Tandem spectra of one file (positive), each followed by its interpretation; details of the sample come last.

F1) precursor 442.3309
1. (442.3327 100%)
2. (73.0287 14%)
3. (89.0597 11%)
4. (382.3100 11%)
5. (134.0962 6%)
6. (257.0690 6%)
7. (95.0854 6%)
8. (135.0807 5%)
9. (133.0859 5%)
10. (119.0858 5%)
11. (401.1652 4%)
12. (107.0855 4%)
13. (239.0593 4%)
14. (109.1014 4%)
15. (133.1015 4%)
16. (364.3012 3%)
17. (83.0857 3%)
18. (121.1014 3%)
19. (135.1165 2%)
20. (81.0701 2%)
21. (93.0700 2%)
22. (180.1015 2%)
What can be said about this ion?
The ion is C28H44NO3+. Elutes at 245 s.
Assigned peaks: 442.3327 C28H44NO3+ precursor | 382.3100 C26H40NO+ (loss of C2H4O2) | 364.3012 C26H38N+ (loss of C2H6O3) | 180.1015 C10H14NO2+ | 135.1165 C10H15+ | 135.0807 C9H11O+ | 134.0962 C9H12N+ | 133.1015 C10H13+ | 121.1014 C9H13+ | 119.0858 C9H11+ | 109.1014 C8H13+ | 107.0855 C8H11+ | 95.0854 C7H11+ | 93.0700 C7H9+ | 83.0857 C6H11+ | 81.0701 C6H9+ | 73.0287 C3H5O2+

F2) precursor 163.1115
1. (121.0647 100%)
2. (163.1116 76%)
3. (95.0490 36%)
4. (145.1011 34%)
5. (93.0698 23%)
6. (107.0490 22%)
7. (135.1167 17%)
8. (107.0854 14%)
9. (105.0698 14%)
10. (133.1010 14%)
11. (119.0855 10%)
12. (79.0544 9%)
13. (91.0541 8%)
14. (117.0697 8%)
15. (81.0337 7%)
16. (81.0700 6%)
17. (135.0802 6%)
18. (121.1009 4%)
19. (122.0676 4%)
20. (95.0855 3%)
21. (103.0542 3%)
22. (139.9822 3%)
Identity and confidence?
The ion is C11H15O+. Elutes at 242 s.
Assigned peaks: 163.1116 C11H15O+ precursor | 145.1011 C11H13+ (loss of H2O) | 135.1167 C10H15+ (loss of CO) | 135.0802 C9H11O+ (loss of C2H4) | 133.1010 C10H13+ (loss of CH2O) | 121.1009 C9H13+ (loss of C2H2O) | 121.0647 C8H9O+ (loss of C3H6) | 119.0855 C9H11+ (loss of C2H4O) | 117.0697 C9H9+ (loss of C2H6O) | 107.0854 C8H11+ (loss of C3H4O) | 107.0490 C7H7O+ (loss of C4H8) | 105.0698 C8H9+ (loss of C3H6O) | 95.0490 C6H7O+ (loss of C5H8) | 93.0698 C7H9+ (loss of C4H6O) | 91.0541 C7H7+ (loss of C4H8O) | 81.0700 C6H9+ (loss of C5H6O) | 81.0337 C5H5O+ (loss of C6H10) | 79.0544 C6H7+ (loss of C5H8O)

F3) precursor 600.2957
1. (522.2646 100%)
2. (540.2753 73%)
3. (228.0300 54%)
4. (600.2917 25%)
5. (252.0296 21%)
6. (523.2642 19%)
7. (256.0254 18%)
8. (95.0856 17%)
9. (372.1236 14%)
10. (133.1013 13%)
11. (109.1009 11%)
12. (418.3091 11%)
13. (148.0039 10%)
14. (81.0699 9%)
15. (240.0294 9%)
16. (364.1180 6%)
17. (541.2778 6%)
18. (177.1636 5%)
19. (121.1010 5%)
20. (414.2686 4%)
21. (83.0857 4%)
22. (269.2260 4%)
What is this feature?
Ion C31H47NNaO7S+, likely [M+Na]+ of C31H47NO7S; structure open. Elutes at 248 s.
Assigned peaks: 600.2917 C31H47NNaO7S+ precursor | 540.2753 C29H43NNaO5S+ (loss of C2H4O2) | 523.2642 C29H40NaO7+ (loss of C2H7NS) | 414.2686 C22H40NO4S+ | 372.1236 C18H23NNaO4S+ | 364.1180 C16H23NNaO5S+ | 256.0254 C8H11NNaO5S+ | 177.1636 C13H21+ | 133.1013 C10H13+ | 121.1010 C9H13+ | 109.1009 C8H13+ | 95.0856 C7H11+ | 83.0857 C6H11+ | 81.0699 C6H9+

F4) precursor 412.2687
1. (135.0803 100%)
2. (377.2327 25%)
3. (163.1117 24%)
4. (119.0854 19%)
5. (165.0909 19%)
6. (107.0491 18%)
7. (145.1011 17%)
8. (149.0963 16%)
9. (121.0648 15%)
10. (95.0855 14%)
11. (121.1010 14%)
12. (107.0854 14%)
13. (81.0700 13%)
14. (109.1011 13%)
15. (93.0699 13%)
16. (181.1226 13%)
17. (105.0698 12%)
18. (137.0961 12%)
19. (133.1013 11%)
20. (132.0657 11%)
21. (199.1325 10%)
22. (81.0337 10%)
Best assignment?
Ion C22H38NO6+, likely [M+NH4]+ of C22H34O6; structure open. Elutes at 242 s.
Assigned peaks: 377.2327 C22H33O5+ (loss of H2O + NH3) | 199.1325 C11H19O3+ | 181.1226 C11H17O2+ | 165.0909 C10H13O2+ | 163.1117 C11H15O+ | 149.0963 C10H13O+ | 145.1011 C11H13+ | 137.0961 C9H13O+ | 135.0803 C9H11O+ | 133.1013 C10H13+ | 121.1010 C9H13+ | 121.0648 C8H9O+ | 119.0854 C9H11+ | 109.1011 C8H13+ | 107.0854 C8H11+ | 107.0491 C7H7O+ | 105.0698 C8H9+ | 95.0855 C7H11+ | 93.0699 C7H9+ | 81.0700 C6H9+ | 81.0337 C5H5O+

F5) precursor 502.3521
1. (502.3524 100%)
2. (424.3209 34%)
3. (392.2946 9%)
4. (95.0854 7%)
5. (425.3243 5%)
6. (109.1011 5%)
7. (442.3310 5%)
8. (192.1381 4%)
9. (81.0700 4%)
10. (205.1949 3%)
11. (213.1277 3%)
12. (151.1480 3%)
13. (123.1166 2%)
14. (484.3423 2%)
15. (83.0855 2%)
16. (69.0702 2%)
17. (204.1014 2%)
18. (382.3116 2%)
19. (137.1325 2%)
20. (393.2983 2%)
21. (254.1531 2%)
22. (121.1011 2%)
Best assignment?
The ion is C30H48NO5+. Elutes at 247 s.
Assigned peaks: 502.3524 C30H48NO5+ precursor | 484.3423 C30H46NO4+ (loss of H2O) | 442.3310 C28H44NO3+ (loss of C2H4O2) | 424.3209 C28H42NO2+ (loss of C2H6O3) | 392.2946 C27H38NO+ | 382.3116 C26H40NO+ | 254.1531 C17H20NO+ | 213.1277 C15H17O+ | 205.1949 C15H25+ | 204.1014 C12H14NO2+ | 192.1381 C12H18NO+ | 151.1480 C11H19+ | 137.1325 C10H17+ | 123.1166 C9H15+ | 121.1011 C9H13+ | 109.1011 C8H13+ | 95.0854 C7H11+ | 83.0855 C6H11+ | 81.0700 C6H9+ | 69.0702 C5H9+

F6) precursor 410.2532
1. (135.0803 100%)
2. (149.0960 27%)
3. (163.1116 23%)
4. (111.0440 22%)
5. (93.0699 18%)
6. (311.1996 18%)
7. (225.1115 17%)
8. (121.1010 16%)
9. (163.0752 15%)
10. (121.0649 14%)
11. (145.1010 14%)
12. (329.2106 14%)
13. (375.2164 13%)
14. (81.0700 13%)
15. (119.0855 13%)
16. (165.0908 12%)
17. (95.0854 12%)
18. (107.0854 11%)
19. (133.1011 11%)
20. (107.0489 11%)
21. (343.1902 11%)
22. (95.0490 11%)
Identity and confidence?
Ion C22H36NO6+, likely [M+NH4]+ of C22H32O6; structure open. Elutes at 244 s.
Assigned peaks: 375.2164 C22H31O5+ (loss of H2O + NH3) | 343.1902 C21H27O4+ (loss of CH9NO2) | 329.2106 C21H29O3+ (loss of CH7NO3) | 311.1996 C21H27O2+ (loss of CH9NO4) | 225.1115 C12H17O4+ | 165.0908 C10H13O2+ | 163.1116 C11H15O+ | 163.0752 C10H11O2+ | 149.0960 C10H13O+ | 145.1010 C11H13+ | 135.0803 C9H11O+ | 133.1011 C10H13+ | 121.1010 C9H13+ | 121.0649 C8H9O+ | 119.0855 C9H11+ | 111.0440 C6H7O2+ | 107.0854 C8H11+ | 107.0489 C7H7O+ | 95.0854 C7H11+ | 95.0490 C6H7O+ | 93.0699 C7H9+ | 81.0700 C6H9+

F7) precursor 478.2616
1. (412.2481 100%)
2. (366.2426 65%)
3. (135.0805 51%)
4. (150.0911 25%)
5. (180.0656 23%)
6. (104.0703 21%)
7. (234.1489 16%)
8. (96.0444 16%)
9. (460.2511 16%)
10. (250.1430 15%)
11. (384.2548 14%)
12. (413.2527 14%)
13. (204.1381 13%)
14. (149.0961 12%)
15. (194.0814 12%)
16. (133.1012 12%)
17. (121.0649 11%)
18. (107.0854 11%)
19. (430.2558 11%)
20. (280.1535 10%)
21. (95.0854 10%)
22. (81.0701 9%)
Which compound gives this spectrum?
The ion is C26H40NO5S+. Elutes at 246 s.
Assigned peaks: 460.2511 C26H38NO4S+ (loss of H2O) | 412.2481 C25H34NO4+ (loss of CH6OS) | 366.2426 C24H32NO2+ | 280.1535 C15H22NO4+ | 250.1430 C14H20NO3+ | 234.1489 C14H20NO2+ | 204.1381 C13H18NO+ | 194.0814 C10H12NO3+ | 180.0656 C9H10NO3+ | 150.0911 C9H12NO+ | 149.0961 C10H13O+ | 135.0805 C9H11O+ | 133.1012 C10H13+ | 121.0649 C8H9O+ | 107.0854 C8H11+ | 104.0703 C4H10NO2+ | 96.0444 C5H6NO+ | 95.0854 C7H11+ | 81.0701 C6H9+

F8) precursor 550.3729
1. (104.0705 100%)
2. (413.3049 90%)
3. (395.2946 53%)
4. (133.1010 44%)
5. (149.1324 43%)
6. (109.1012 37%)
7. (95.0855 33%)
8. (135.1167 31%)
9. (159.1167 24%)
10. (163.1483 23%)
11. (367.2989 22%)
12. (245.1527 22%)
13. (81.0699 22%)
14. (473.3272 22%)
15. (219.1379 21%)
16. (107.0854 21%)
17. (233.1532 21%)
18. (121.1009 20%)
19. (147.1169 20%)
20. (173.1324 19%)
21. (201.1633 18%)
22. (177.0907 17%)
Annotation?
The ion is C31H52NO7+. Elutes at 247 s.
Assigned peaks: 473.3272 C29H45O5+ (loss of C2H7NO2) | 413.3049 C27H41O3+ | 367.2989 C26H39O+ | 245.1527 C16H21O2+ | 233.1532 C15H21O2+ | 219.1379 C14H19O2+ | 201.1633 C15H21+ | 177.0907 C11H13O2+ | 173.1324 C13H17+ | 163.1483 C12H19+ | 159.1167 C12H15+ | 149.1324 C11H17+ | 147.1169 C11H15+ | 135.1167 C10H15+ | 133.1010 C10H13+ | 121.1009 C9H13+ | 109.1012 C8H13+ | 107.0854 C8H11+ | 95.0855 C7H11+ | 81.0699 C6H9+

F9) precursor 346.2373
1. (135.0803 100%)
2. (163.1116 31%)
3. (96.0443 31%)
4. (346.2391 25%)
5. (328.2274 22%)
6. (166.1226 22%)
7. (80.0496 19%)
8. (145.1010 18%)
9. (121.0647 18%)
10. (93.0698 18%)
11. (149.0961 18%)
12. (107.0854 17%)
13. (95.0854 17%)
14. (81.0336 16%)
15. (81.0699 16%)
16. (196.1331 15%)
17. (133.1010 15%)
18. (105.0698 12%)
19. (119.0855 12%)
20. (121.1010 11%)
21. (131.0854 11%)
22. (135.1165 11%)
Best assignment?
Ion C21H32NO3+, likely [M+H]+ of C21H31NO3; structure open. Elutes at 241 s.
Assigned peaks: 346.2391 C21H32NO3+ precursor | 328.2274 C21H30NO2+ (loss of H2O) | 196.1331 C11H18NO2+ | 166.1226 C10H16NO+ | 163.1116 C11H15O+ | 149.0961 C10H13O+ | 145.1010 C11H13+ | 135.1165 C10H15+ | 135.0803 C9H11O+ | 133.1010 C10H13+ | 131.0854 C10H11+ | 121.1010 C9H13+ | 121.0647 C8H9O+ | 119.0855 C9H11+ | 107.0854 C8H11+ | 105.0698 C8H9+ | 96.0443 C5H6NO+ | 95.0854 C7H11+ | 93.0698 C7H9+ | 81.0699 C6H9+ | 81.0336 C5H5O+ | 80.0496 C5H6N+

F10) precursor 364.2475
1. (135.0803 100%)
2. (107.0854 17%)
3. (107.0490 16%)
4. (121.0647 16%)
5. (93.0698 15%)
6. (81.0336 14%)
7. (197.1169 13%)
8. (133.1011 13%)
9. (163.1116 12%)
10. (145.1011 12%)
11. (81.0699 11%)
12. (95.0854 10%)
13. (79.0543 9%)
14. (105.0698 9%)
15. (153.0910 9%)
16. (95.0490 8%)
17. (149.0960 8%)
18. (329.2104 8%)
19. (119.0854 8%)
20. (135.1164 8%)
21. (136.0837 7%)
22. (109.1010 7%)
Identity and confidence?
The ion is C21H34NO4+. Elutes at 242 s.
Assigned peaks: 329.2104 C21H29O3+ (loss of H2O + NH3) | 197.1169 C11H17O3+ | 163.1116 C11H15O+ | 153.0910 C9H13O2+ | 149.0960 C10H13O+ | 145.1011 C11H13+ | 135.1164 C10H15+ | 135.0803 C9H11O+ | 133.1011 C10H13+ | 121.0647 C8H9O+ | 119.0854 C9H11+ | 109.1010 C8H13+ | 107.0854 C8H11+ | 107.0490 C7H7O+ | 105.0698 C8H9+ | 95.0854 C7H11+ | 95.0490 C6H7O+ | 93.0698 C7H9+ | 81.0699 C6H9+ | 81.0336 C5H5O+ | 79.0543 C6H7+

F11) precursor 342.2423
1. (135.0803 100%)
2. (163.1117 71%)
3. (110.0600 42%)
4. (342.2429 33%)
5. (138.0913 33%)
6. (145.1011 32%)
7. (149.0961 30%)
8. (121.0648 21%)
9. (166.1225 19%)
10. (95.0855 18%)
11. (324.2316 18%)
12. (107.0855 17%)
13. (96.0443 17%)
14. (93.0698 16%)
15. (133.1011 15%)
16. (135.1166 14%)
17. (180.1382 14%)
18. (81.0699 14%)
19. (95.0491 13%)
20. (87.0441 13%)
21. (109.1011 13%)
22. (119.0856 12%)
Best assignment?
The ion is C22H32NO2+. Elutes at 243 s.
Assigned peaks: 342.2429 C22H32NO2+ precursor | 324.2316 C22H30NO+ (loss of H2O) | 180.1382 C11H18NO+ | 166.1225 C10H16NO+ | 163.1117 C11H15O+ | 149.0961 C10H13O+ | 145.1011 C11H13+ | 138.0913 C8H12NO+ | 135.1166 C10H15+ | 135.0803 C9H11O+ | 133.1011 C10H13+ | 121.0648 C8H9O+ | 119.0856 C9H11+ | 110.0600 C6H8NO+ | 109.1011 C8H13+ | 107.0855 C8H11+ | 96.0443 C5H6NO+ | 95.0855 C7H11+ | 95.0491 C6H7O+ | 93.0698 C7H9+ | 87.0441 C4H7O2+ | 81.0699 C6H9+

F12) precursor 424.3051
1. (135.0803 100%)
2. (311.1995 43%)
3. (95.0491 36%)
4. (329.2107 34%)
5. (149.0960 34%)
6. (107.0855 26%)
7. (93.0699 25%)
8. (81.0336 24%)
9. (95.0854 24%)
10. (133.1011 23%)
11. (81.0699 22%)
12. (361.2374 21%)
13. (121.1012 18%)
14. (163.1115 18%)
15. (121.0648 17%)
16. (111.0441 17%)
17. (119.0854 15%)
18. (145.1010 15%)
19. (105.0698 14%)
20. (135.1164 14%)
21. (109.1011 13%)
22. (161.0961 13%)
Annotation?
Ion C24H42NO5+, likely [M+NH4]+ of C24H38O5; structure open. Elutes at 241 s.
Assigned peaks: 361.2374 C22H33O4+ (loss of C2H9NO) | 329.2107 C21H29O3+ (loss of C3H13NO2) | 311.1995 C21H27O2+ | 163.1115 C11H15O+ | 161.0961 C11H13O+ | 149.0960 C10H13O+ | 145.1010 C11H13+ | 135.1164 C10H15+ | 135.0803 C9H11O+ | 133.1011 C10H13+ | 121.1012 C9H13+ | 121.0648 C8H9O+ | 119.0854 C9H11+ | 111.0441 C6H7O2+ | 109.1011 C8H13+ | 107.0855 C8H11+ | 105.0698 C8H9+ | 95.0854 C7H11+ | 95.0491 C6H7O+ | 93.0699 C7H9+ | 81.0699 C6H9+ | 81.0336 C5H5O+

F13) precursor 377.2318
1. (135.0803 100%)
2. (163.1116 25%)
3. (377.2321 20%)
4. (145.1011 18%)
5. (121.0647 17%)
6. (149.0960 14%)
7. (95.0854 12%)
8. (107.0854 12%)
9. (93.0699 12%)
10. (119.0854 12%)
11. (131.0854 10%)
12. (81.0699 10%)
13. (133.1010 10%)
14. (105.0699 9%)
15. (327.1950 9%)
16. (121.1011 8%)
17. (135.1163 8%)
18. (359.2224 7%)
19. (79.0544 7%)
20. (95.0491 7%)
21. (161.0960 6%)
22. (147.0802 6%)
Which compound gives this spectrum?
The ion is C22H33O5+. Elutes at 249 s.
Assigned peaks: 377.2321 C22H33O5+ precursor | 359.2224 C22H31O4+ (loss of H2O) | 327.1950 C21H27O3+ (loss of CH6O2) | 163.1116 C11H15O+ | 161.0960 C11H13O+ | 149.0960 C10H13O+ | 147.0802 C10H11O+ | 145.1011 C11H13+ | 135.1163 C10H15+ | 135.0803 C9H11O+ | 133.1010 C10H13+ | 131.0854 C10H11+ | 121.1011 C9H13+ | 121.0647 C8H9O+ | 119.0854 C9H11+ | 107.0854 C8H11+ | 105.0699 C8H9+ | 95.0854 C7H11+ | 95.0491 C6H7O+ | 93.0699 C7H9+ | 81.0699 C6H9+ | 79.0544 C6H7+

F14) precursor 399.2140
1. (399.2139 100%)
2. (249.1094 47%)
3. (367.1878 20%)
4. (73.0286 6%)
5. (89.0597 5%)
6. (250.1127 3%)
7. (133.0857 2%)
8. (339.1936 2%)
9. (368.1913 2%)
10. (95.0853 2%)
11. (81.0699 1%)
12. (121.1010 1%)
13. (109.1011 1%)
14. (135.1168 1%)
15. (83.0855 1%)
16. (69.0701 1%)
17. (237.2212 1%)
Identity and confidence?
Ion C22H32NaO5+, likely [M+Na]+ of C22H32O5; structure open. Elutes at 249 s.
Assigned peaks: 399.2139 C22H32NaO5+ precursor | 367.1878 C21H28NaO4+ (loss of CH4O) | 339.1936 C20H28NaO3+ (loss of C2H4O2) | 249.1094 C12H18NaO4+ | 73.0286 C3H5O2+

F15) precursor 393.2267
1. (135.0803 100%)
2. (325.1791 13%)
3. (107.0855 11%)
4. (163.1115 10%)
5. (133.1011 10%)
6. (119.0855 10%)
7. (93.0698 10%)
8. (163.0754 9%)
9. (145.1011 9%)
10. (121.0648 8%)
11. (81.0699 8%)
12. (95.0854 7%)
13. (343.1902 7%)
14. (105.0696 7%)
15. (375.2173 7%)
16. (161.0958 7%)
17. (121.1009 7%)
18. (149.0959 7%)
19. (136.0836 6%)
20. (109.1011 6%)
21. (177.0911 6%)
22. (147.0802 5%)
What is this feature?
The ion is C22H33O6+. Elutes at 244 s.
Assigned peaks: 375.2173 C22H31O5+ (loss of H2O) | 343.1902 C21H27O4+ (loss of CH6O2) | 325.1791 C21H25O3+ (loss of CH8O3) | 177.0911 C11H13O2+ | 163.1115 C11H15O+ | 163.0754 C10H11O2+ | 161.0958 C11H13O+ | 149.0959 C10H13O+ | 147.0802 C10H11O+ | 145.1011 C11H13+ | 135.0803 C9H11O+ | 133.1011 C10H13+ | 121.1009 C9H13+ | 121.0648 C8H9O+ | 119.0855 C9H11+ | 109.1011 C8H13+ | 107.0855 C8H11+ | 105.0696 C8H9+ | 95.0854 C7H11+ | 93.0698 C7H9+ | 81.0699 C6H9+

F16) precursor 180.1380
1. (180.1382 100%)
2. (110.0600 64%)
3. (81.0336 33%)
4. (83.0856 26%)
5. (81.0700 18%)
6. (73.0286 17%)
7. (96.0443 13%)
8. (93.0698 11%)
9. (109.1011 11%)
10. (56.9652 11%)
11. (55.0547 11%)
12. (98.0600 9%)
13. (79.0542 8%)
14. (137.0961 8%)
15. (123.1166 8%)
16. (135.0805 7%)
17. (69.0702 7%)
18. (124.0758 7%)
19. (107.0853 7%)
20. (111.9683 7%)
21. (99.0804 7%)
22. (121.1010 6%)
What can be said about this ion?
The ion is C11H18NO+. Elutes at 244 s.
Assigned peaks: 180.1382 C11H18NO+ precursor | 137.0961 C9H13O+ (loss of C2H5N) | 135.0805 C9H11O+ (loss of C2H7N) | 124.0758 C7H10NO+ (loss of C4H8) | 123.1166 C9H15+ (loss of C2H3NO) | 121.1010 C9H13+ (loss of C2H5NO) | 110.0600 C6H8NO+ (loss of C5H10) | 109.1011 C8H13+ (loss of C3H5NO) | 107.0853 C8H11+ (loss of C3H7NO) | 99.0804 C6H11O+ (loss of C5H7N) | 98.0600 C5H8NO+ (loss of C6H10) | 96.0443 C5H6NO+ (loss of C6H12) | 93.0698 C7H9+ (loss of C4H9NO) | 83.0856 C6H11+ (loss of C5H7NO) | 81.0700 C6H9+ (loss of C5H9NO) | 81.0336 C5H5O+ (loss of C6H13N) | 79.0542 C6H7+ | 69.0702 C5H9+ | 55.0547 C4H7+

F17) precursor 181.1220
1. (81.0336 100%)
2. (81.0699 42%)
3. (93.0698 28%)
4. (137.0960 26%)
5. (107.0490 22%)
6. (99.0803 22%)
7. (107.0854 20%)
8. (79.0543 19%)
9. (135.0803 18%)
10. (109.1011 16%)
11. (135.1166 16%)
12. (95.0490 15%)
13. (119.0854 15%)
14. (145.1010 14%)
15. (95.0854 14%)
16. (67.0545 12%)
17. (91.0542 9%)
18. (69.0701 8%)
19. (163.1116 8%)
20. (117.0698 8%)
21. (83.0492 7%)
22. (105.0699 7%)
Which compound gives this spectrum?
The ion is C11H17O2+. Elutes at 241 s.
Assigned peaks: 163.1116 C11H15O+ (loss of H2O) | 145.1010 C11H13+ (loss of 2 H2O) | 137.0960 C9H13O+ (loss of C2H4O) | 135.1166 C10H15+ (loss of CH2O2) | 135.0803 C9H11O+ (loss of C2H6O) | 119.0854 C9H11+ (loss of C2H6O2) | 117.0698 C9H9+ (loss of C2H8O2) | 109.1011 C8H13+ (loss of C3H4O2) | 107.0854 C8H11+ (loss of C3H6O2) | 107.0490 C7H7O+ (loss of C4H10O) | 105.0699 C8H9+ (loss of C3H8O2) | 99.0803 C6H11O+ (loss of C5H6O) | 95.0854 C7H11+ (loss of C4H6O2) | 95.0490 C6H7O+ (loss of C5H10O) | 93.0698 C7H9+ (loss of C4H8O2) | 91.0542 C7H7+ (loss of C4H10O2) | 83.0492 C5H7O+ (loss of C6H10O) | 81.0699 C6H9+ | 81.0336 C5H5O+ | 79.0543 C6H7+ | 69.0701 C5H9+ | 67.0545 C5H7+

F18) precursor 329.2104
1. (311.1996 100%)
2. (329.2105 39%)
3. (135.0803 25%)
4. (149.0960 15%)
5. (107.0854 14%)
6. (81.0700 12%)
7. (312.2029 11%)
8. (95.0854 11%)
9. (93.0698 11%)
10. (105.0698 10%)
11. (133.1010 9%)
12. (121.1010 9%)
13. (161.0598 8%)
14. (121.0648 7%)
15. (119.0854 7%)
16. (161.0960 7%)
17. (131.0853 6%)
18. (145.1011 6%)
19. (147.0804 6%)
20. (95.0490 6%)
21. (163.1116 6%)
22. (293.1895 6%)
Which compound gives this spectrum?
The ion is C21H29O3+. Elutes at 245 s.
Assigned peaks: 329.2105 C21H29O3+ precursor | 311.1996 C21H27O2+ (loss of H2O) | 293.1895 C21H25O+ (loss of 2 H2O) | 163.1116 C11H15O+ | 161.0960 C11H13O+ | 161.0598 C10H9O2+ | 149.0960 C10H13O+ | 147.0804 C10H11O+ | 145.1011 C11H13+ | 135.0803 C9H11O+ | 133.1010 C10H13+ | 131.0853 C10H11+ | 121.1010 C9H13+ | 121.0648 C8H9O+ | 119.0854 C9H11+ | 107.0854 C8H11+ | 105.0698 C8H9+ | 95.0854 C7H11+ | 95.0490 C6H7O+ | 93.0698 C7H9+ | 81.0700 C6H9+

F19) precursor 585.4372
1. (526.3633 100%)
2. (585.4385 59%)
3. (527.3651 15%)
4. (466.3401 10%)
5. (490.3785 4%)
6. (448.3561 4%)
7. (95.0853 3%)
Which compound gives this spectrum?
No confident match or formula. Elutes at 240 s.

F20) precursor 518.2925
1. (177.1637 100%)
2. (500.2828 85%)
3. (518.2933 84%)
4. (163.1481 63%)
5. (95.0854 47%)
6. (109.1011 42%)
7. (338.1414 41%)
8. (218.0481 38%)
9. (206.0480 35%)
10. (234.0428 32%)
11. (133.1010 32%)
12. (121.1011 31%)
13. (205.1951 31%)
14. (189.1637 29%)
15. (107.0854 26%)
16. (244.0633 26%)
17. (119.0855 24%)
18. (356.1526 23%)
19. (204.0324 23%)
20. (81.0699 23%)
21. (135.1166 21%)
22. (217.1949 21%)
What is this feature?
The ion is best explained as C29H44NO5S+. Elutes at 240 s.
Assigned peaks: 518.2933 C29H44NO5S+ precursor | 500.2828 C29H42NO4S+ (loss of H2O) | 356.1526 C17H26NO5S+ | 338.1414 C17H24NO4S+ | 244.0633 C10H14NO4S+ | 234.0428 C8H12NO5S+ | 218.0481 C8H12NO4S+ | 217.1949 C16H25+ | 206.0480 C7H12NO4S+ | 205.1951 C15H25+ | 204.0324 C7H10NO4S+ | 189.1637 C14H21+ | 177.1637 C13H21+ | 163.1481 C12H19+ | 135.1166 C10H15+ | 133.1010 C10H13+ | 121.1011 C9H13+ | 119.0855 C9H11+ | 109.1011 C8H13+ | 107.0854 C8H11+ | 95.0854 C7H11+ | 81.0699 C6H9+

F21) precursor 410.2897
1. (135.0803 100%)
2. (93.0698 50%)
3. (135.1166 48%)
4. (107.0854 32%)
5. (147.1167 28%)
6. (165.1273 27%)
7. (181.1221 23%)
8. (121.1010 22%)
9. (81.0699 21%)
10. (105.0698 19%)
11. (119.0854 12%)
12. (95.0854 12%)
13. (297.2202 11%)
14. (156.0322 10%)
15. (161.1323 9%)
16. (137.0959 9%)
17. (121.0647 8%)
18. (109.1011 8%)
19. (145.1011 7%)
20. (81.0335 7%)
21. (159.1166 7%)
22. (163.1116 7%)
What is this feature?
Ion C23H40NO5+, likely [M+NH4]+ of C23H36O5; structure open. Elutes at 250 s.
Assigned peaks: 297.2202 C21H29O+ | 181.1221 C11H17O2+ | 165.1273 C11H17O+ | 163.1116 C11H15O+ | 161.1323 C12H17+ | 159.1166 C12H15+ | 147.1167 C11H15+ | 145.1011 C11H13+ | 137.0959 C9H13O+ | 135.1166 C10H15+ | 135.0803 C9H11O+ | 121.1010 C9H13+ | 121.0647 C8H9O+ | 119.0854 C9H11+ | 109.1011 C8H13+ | 107.0854 C8H11+ | 105.0698 C8H9+ | 95.0854 C7H11+ | 93.0698 C7H9+ | 81.0699 C6H9+ | 81.0335 C5H5O+

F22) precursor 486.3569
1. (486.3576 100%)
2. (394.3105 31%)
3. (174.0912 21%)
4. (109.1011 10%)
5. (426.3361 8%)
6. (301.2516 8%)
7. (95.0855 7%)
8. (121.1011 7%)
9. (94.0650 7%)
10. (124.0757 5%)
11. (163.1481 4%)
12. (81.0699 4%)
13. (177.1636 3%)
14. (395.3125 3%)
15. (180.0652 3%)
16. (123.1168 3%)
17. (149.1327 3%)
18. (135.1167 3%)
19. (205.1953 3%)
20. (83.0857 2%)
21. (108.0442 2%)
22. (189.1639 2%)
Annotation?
The ion is C30H48NO4+. Elutes at 244 s.
Assigned peaks: 486.3576 C30H48NO4+ precursor | 426.3361 C28H44NO2+ (loss of C2H4O2) | 394.3105 C27H40NO+ (loss of C3H8O3) | 301.2516 C21H33O+ | 205.1953 C15H25+ | 189.1639 C14H21+ | 180.0652 C9H10NO3+ | 177.1636 C13H21+ | 174.0912 C11H12NO+ | 163.1481 C12H19+ | 149.1327 C11H17+ | 135.1167 C10H15+ | 124.0757 C7H10NO+ | 123.1168 C9H15+ | 121.1011 C9H13+ | 109.1011 C8H13+ | 108.0442 C6H6NO+ | 95.0855 C7H11+ | 94.0650 C6H8N+ | 83.0857 C6H11+ | 81.0699 C6H9+

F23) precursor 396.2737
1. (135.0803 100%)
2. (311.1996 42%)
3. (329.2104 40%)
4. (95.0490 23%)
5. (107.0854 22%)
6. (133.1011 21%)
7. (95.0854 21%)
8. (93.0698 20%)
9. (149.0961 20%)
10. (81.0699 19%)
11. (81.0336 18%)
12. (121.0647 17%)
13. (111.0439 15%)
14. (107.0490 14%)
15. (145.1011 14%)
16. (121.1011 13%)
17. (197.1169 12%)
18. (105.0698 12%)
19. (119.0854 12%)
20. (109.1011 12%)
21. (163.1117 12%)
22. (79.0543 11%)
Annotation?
Ion C22H38NO5+, likely [M+NH4]+ of C22H34O5; structure open. Elutes at 241 s.
Assigned peaks: 329.2104 C21H29O3+ (loss of CH9NO2) | 311.1996 C21H27O2+ (loss of CH11NO3) | 197.1169 C11H17O3+ | 163.1117 C11H15O+ | 149.0961 C10H13O+ | 145.1011 C11H13+ | 135.0803 C9H11O+ | 133.1011 C10H13+ | 121.1011 C9H13+ | 121.0647 C8H9O+ | 119.0854 C9H11+ | 111.0439 C6H7O2+ | 109.1011 C8H13+ | 107.0854 C8H11+ | 107.0490 C7H7O+ | 105.0698 C8H9+ | 95.0854 C7H11+ | 95.0490 C6H7O+ | 93.0698 C7H9+ | 81.0699 C6H9+ | 81.0336 C5H5O+ | 79.0543 C6H7+

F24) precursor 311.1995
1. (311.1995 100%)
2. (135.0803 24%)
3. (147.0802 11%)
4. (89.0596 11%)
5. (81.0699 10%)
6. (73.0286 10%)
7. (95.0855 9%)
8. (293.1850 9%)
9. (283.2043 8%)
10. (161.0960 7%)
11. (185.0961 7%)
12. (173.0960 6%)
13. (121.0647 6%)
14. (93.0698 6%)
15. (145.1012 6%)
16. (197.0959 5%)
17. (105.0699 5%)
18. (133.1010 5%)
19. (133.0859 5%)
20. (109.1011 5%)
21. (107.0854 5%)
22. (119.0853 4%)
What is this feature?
The ion is C21H27O2+. May be an in-source fragment of F23. Elutes at 241 s.
Assigned peaks: 311.1995 C21H27O2+ precursor | 283.2043 C20H27O+ (loss of CO) | 197.0959 C14H13O+ | 185.0961 C13H13O+ | 173.0960 C12H13O+ | 161.0960 C11H13O+ | 147.0802 C10H11O+ | 145.1012 C11H13+ | 135.0803 C9H11O+ | 133.1010 C10H13+ | 121.0647 C8H9O+ | 119.0853 C9H11+ | 109.1011 C8H13+ | 107.0854 C8H11+ | 105.0699 C8H9+ | 95.0855 C7H11+ | 93.0698 C7H9+ | 81.0699 C6H9+ | 73.0286 C3H5O2+

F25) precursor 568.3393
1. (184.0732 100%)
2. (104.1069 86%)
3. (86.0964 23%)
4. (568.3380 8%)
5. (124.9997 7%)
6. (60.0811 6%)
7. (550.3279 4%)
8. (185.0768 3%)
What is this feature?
[M+H]+ of LPC 22:6, C30H50NO7P (rule-based lipid annotation). The chain is known only by its carbons and double bonds. Elutes at 249 s.
Assigned peaks: 568.3380 C30H51NO7P+ precursor | 184.0732 C5H15NO4P+ | 124.9997 C2H6O4P+ | 104.1069 C5H14NO+ | 86.0964 C5H12N+ | 60.0811 C3H10N+

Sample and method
Source given for the study: environmental samples
MS platform: Q Exactive
Preparation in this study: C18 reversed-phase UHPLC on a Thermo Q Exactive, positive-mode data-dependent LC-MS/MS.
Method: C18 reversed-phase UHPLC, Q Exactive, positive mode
Study: EMP 500 Metabolomics
Accession: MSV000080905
